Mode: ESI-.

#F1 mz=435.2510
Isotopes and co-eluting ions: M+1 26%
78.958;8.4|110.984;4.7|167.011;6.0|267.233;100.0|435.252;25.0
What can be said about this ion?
Lipid LPA 18:1 (C21H41O7P, [M-H]-); chains and positions are not fixed. RT 5.9 min. Energy setting: 40.
Peak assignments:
78.958 = O3P-
110.984 = CH4O4P-
167.011 = C4H8O5P-
267.233 = C17H31O2-
435.252 = C21H40O7P- (precursor)

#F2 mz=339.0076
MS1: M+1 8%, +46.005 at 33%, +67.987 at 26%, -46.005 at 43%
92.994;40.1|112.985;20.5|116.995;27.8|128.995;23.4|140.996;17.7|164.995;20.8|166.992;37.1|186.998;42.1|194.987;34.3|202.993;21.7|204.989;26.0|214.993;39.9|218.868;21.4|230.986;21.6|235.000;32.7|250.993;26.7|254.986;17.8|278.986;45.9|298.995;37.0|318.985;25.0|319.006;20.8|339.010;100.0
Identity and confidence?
No annotation. RT 6.0 min. Energy setting: 40.

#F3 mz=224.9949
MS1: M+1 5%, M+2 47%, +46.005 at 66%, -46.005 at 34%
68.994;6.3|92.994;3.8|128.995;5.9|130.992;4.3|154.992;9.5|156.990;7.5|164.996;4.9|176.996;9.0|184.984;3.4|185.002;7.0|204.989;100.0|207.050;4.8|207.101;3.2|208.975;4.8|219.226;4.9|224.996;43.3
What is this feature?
Unknown. RT 6.0 min. Energy setting: 40.

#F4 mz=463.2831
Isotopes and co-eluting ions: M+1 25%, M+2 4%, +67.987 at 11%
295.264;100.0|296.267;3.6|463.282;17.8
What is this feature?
Ion C23H44O7P-, likely [M-H]- of C23H45O7P; structure open. Class: Glycerophospholipids. RT 6.0 min. Energy setting: 40.
Peak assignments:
295.264 = C19H35O2-
463.282 = C23H44O7P- (precursor)

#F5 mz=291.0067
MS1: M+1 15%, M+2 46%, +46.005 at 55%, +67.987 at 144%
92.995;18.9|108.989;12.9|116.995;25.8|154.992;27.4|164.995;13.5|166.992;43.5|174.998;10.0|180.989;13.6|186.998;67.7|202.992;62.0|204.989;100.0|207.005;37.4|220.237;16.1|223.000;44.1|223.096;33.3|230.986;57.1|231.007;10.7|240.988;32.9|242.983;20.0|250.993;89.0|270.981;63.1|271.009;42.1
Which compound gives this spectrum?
No confident match or formula. RT 6.2 min. Energy setting: 40.

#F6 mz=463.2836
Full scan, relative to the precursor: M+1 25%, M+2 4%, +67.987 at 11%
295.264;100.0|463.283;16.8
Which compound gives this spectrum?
Ion C23H44O7P-, likely [M-H]- of C23H45O7P; structure open. Class: Glycerophospholipids. RT 6.2 min. Energy setting: 40.
Peak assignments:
295.264 = C19H35O2-
463.283 = C23H44O7P- (precursor)

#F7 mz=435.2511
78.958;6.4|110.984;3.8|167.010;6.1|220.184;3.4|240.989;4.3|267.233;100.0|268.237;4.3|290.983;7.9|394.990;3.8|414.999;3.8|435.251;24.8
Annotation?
Ion C21H40O7P-, likely [M-H]- of C21H41O7P; structure open. Class: Glycerophospholipids. RT 6.2 min. Energy setting: 40.
Chance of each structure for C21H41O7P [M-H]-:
CCCCCCCC=CCCCCCCCC(=O)OCC(O)COP(=O)(O)OC (in silico) (13%)
not listed (87%)
Peak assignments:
78.958 = O3P-
167.010 = C4H8O5P-
267.233 = C17H31O2-
435.251 = C21H40O7P- (precursor)

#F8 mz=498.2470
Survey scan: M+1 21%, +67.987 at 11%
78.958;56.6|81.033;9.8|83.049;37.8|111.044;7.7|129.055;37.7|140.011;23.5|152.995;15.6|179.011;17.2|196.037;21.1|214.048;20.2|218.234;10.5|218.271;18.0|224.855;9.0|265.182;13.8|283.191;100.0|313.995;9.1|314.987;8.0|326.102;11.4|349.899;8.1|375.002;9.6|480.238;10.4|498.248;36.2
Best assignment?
C21H41NO10P- fits the precursor and fragments; [M-H]- of C21H42NO10P. Structure not assigned. RT 6.3 min. Energy setting: 40.
Peak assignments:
78.958 = O3P-
81.033 = C5H5O-
83.049 = C5H7O-
111.044 = C6H7O2-
129.055 = C6H9O3-
140.011 = C2H7NO4P-
152.995 = C3H6O5P-
179.011 = C5H8O5P-
196.037 = C5H11NO5P-
214.048 = C5H13NO6P-
283.191 = C16H27O4-
326.102 = C11H21NO8P-
480.238 = C21H39NO9P- (H2O lost)
498.248 = C21H41NO10P- (precursor)

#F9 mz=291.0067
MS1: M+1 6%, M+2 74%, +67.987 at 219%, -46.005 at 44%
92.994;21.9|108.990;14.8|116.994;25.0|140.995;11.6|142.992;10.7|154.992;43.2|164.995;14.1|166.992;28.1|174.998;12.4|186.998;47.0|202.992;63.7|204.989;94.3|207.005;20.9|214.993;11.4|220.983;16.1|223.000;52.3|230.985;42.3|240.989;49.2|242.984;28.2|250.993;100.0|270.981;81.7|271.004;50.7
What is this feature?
Unknown. RT 6.4 min. Energy setting: 40.

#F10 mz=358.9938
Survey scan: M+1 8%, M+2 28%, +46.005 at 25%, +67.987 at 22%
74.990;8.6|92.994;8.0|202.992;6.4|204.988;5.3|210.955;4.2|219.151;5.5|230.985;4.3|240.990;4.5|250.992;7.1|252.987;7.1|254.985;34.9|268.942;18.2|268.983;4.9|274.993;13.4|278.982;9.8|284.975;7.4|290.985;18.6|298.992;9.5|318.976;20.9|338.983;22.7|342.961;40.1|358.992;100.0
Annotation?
Not annotated. RT 6.4 min. Energy setting: 40.

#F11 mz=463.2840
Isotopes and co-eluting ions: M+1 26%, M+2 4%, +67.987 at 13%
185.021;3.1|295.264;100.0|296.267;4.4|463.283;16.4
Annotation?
Ion C23H44O7P-, likely [M-H]- of C23H45O7P; structure open. Class: Glycerophospholipids. RT 6.6 min. Energy setting: 40.
Peak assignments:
295.264 = C19H35O2-
463.283 = C23H44O7P- (precursor)

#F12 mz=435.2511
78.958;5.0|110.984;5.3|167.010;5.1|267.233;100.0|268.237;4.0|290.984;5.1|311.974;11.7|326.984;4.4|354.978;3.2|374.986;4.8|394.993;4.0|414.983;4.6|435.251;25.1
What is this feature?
Ion C21H40O7P-, likely [M-H]- of C21H41O7P; structure open. Class: Glycerophospholipids. RT 6.6 min. Energy setting: 40.
Chance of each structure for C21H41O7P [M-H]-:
CCCCCCCC=CCCCCCCCC(=O)OCC(O)COP(=O)(O)OC (in silico) (13%)
not listed (87%)
Peak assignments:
78.958 = O3P-
110.984 = CH4O4P-
167.010 = C4H8O5P-
267.233 = C17H31O2-
435.251 = C21H40O7P- (precursor)

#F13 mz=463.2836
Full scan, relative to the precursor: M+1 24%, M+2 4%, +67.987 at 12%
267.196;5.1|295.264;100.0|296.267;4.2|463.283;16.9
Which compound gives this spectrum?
Ion C23H44O7P-, likely [M-H]- of C23H45O7P; structure open. Class: Glycerophospholipids. RT 6.7 min. Energy setting: 40.
Peak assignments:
267.196 = C16H27O3-
295.264 = C19H35O2-
463.283 = C23H44O7P- (precursor)

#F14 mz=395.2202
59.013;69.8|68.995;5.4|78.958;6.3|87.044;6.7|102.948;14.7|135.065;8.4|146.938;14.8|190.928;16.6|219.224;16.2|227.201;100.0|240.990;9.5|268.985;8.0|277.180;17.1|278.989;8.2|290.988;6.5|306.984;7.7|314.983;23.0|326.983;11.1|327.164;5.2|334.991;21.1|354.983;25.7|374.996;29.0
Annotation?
Ion C18H36O7P-, likely [M-H]- of C18H37O7P; structure open. RT 6.8 min. Energy setting: 40.
Chance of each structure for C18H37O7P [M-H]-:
(2-methoxy-3-phosphonooxypropyl) tetradecanoate, CCCCCCCCCCCCCC(=O)OCC(COP(=O)(O)O)OC (11%)
CCCCCCCCCCCCCC(=O)OCC(O)COP(=O)(O)OC (in silico) (9%)
CCCCCCCCCCCCCC(=O)OC(CO)COP(=O)(O)OC (in silico) (3%)
not listed (77%)
Peak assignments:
59.013 = C2H3O2-
78.958 = O3P-
87.044 = C4H7O2-
135.065 = C5H11O4-
227.201 = C14H27O2-
277.180 = C17H25O3-

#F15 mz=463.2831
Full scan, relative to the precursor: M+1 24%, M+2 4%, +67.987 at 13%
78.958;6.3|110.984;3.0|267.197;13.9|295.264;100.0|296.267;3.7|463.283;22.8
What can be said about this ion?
Ion C23H44O7P-, likely [M-H]- of C23H45O7P; structure open. Class: Glycerophospholipids. RT 6.9 min. Energy setting: 40.
Peak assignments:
78.958 = O3P-
267.197 = C16H27O3-
295.264 = C19H35O2-
463.283 = C23H44O7P- (precursor)

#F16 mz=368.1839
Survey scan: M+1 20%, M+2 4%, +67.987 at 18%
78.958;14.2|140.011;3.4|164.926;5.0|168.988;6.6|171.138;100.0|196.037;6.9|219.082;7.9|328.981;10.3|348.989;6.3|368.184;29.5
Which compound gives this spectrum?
LPE 10:0, C15H32NO7P, [M-H]-; lysophosphatidylethanolamine by its class-specific fragments. RT 6.9 min. Energy setting: 40.
Peak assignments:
78.958 = O3P-
171.138 = C10H19O2-
196.037 = C5H11NO5P-
368.184 = C15H31NO7P- (precursor)

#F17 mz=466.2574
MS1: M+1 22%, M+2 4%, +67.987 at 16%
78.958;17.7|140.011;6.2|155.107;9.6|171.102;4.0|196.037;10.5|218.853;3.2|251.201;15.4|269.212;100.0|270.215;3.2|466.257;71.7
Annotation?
Composition C21H41NO8P-; not identified further. Class: Glycerophospholipids. RT 7.0 min. Energy setting: 40.
Peak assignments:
78.958 = O3P-
140.011 = C2H7NO4P-
155.107 = C9H15O2-
171.102 = C9H15O3-
196.037 = C5H11NO5P-
251.201 = C16H27O2-
269.212 = C16H29O3-
466.257 = C21H41NO8P- (precursor)

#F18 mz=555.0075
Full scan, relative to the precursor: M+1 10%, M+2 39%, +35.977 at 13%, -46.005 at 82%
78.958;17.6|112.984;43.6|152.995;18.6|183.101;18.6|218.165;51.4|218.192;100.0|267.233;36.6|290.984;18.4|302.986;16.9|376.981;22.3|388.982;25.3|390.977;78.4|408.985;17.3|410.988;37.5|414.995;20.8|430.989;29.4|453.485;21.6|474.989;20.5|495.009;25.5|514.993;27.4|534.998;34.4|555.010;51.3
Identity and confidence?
Unassigned. RT 7.0 min. Energy setting: 40.

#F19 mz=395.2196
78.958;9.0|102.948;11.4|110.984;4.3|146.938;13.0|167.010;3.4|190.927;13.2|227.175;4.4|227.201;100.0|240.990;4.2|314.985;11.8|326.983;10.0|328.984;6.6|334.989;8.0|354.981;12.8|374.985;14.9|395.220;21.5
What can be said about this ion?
Ion C18H36O7P-, likely [M-H]- of C18H37O7P; structure open. Class: Glycerophospholipids. RT 7.0 min. Energy setting: 40.
Chance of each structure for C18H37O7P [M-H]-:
(2-methoxy-3-phosphonooxypropyl) tetradecanoate, CCCCCCCCCCCCCC(=O)OCC(COP(=O)(O)O)OC (11%)
CCCCCCCCCCCCCC(=O)OCC(O)COP(=O)(O)OC (in silico) (9%)
CCCCCCCCCCCCCC(=O)OC(CO)COP(=O)(O)OC (in silico) (3%)
not listed (77%)
Peak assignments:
78.958 = O3P-
110.984 = CH4O4P-
227.201 = C14H27O2-
395.220 = C18H36O7P- (precursor)

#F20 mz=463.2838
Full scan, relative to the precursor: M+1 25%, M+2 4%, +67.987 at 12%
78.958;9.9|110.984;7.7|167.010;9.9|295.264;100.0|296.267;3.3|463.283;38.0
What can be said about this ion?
Ion C23H44O7P-, likely [M-H]- of C23H45O7P; structure open. Class: Glycerophospholipids. RT 7.1 min. Energy setting: 40.
Peak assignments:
78.958 = O3P-
110.984 = CH4O4P-
167.010 = C4H8O5P-
295.264 = C19H35O2-
463.283 = C23H44O7P- (precursor)

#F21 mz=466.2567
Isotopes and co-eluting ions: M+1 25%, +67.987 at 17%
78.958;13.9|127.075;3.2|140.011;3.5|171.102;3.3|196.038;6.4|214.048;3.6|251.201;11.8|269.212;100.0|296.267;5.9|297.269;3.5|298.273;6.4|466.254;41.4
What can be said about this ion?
Composition C21H41NO8P-; not identified further. Class: Glycerophospholipids. RT 7.1 min. Energy setting: 40.
Peak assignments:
78.958 = O3P-
196.038 = C5H11NO5P-
251.201 = C16H27O2-
269.212 = C16H29O3-
298.273 = C18H36NO2-
466.254 = C21H41NO8P- (precursor)

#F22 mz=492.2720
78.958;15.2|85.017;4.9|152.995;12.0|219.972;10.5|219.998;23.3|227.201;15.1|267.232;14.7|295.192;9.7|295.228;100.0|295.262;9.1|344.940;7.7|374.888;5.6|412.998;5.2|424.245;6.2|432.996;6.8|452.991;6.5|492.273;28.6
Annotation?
Lipid PE 18:1 (C23H44NO8P, [M-H]-); chains and positions are not fixed. RT 7.2 min. Energy setting: 40.
Peak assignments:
78.958 = O3P-
152.995 = C3H6O5P-
227.201 = C14H27O2-
267.232 = C17H31O2-
295.228 = C18H31O3-
295.262 = C19H35O2-
424.245 = C19H39NO7P- (C4H4O lost)
492.273 = C23H43NO8P- (precursor)

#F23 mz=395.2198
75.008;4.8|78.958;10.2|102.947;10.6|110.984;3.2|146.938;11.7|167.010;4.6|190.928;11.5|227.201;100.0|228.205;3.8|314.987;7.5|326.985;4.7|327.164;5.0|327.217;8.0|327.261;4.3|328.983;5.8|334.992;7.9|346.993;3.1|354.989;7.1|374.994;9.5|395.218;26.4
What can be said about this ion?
Ion C18H36O7P-, likely [M-H]- of C18H37O7P; structure open. Class: Glycerophospholipids. RT 7.2 min. Energy setting: 40.
Chance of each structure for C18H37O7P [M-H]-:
(2-methoxy-3-phosphonooxypropyl) tetradecanoate, CCCCCCCCCCCCCC(=O)OCC(COP(=O)(O)O)OC (11%)
CCCCCCCCCCCCCC(=O)OCC(O)COP(=O)(O)OC (in silico) (9%)
CCCCCCCCCCCCCC(=O)OC(CO)COP(=O)(O)OC (in silico) (3%)
not listed (77%)
Peak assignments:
75.008 = C2H3O3-
78.958 = O3P-
167.010 = C4H8O5P-
227.201 = C14H27O2-
395.218 = C18H36O7P- (precursor)

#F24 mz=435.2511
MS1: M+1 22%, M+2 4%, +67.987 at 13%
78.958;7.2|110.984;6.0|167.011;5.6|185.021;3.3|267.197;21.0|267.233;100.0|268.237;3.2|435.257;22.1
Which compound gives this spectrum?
Lipid LPA 18:1 (C21H41O7P, [M-H]-); chains and positions are not fixed. RT 7.3 min. Energy setting: 40.
Peak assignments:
78.958 = O3P-
110.984 = CH4O4P-
167.011 = C4H8O5P-
267.197 = C16H27O3-
267.233 = C17H31O2-

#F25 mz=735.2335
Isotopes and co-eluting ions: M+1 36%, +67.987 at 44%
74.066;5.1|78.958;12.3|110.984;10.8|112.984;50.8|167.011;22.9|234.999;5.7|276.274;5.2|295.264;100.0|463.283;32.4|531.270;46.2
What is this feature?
No annotation. RT 7.3 min. Energy setting: 40.

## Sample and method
Species: Edwardsiella tarda
Acquired on: Agilent 6470A
Sample metadata: medium: M9 minimal medium; treatment: control (no arginine); time: 5 h; material: Bacterial cells; strain: ATCC 15947; chromatography: Normal phase; Agilent ZORBAX Eclipse Plus C18 (100 x 2.1 mm, 3.5 µm)
Study: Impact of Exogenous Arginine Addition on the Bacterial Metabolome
